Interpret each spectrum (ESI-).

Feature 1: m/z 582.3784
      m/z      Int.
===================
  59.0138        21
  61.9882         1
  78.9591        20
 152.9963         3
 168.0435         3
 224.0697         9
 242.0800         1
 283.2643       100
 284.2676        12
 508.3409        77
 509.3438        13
LPC 18:0, C26H54NO7P, [M+CH3COO]- (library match). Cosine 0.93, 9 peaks. Collision energy 27.5.
Peak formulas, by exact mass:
508.3409 C25H51NO7P-
283.2643 C18H35O2-
242.0800 C7H17NO6P-
224.0697 C7H15NO5P-
168.0435 C4H11NO4P-
152.9963 C3H6O5P-
78.9591 O3P-

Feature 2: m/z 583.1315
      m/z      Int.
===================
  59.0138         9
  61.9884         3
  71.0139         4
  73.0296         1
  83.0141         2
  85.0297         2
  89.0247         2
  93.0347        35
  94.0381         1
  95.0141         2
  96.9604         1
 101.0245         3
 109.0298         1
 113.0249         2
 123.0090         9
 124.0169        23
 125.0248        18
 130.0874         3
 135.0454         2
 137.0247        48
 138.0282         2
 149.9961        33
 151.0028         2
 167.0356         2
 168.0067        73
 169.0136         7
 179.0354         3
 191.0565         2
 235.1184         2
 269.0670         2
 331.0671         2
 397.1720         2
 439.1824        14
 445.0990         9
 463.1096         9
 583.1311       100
Likely formula C25H28O16 ([M-H]-, ion C25H27O16-). Confidence 0.97. Collision energy 27.5.
Peak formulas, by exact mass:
583.1311 C25H27O16- precursor
463.1096 C18H23O14-
445.0990 C18H21O13-
179.0354 C9H7O4-
169.0136 C7H5O5-
168.0067 C7H4O5-•
137.0247 C7H5O3-
125.0248 C6H5O3-
124.0169 C6H4O3-•
101.0245 C4H5O3-
93.0347 C6H5O-
71.0139 C3H3O2-
59.0138 C2H3O2-

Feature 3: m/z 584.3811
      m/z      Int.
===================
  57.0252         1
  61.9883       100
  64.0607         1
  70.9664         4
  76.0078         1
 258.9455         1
No confident match or formula. Collision energy 27.5.

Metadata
Source given for the study: Houttuynia cordata
Instrument: Q Exactive
Dataset: Reference metabolome of Houttuynia cordata, several tissues, redundant spectra removed
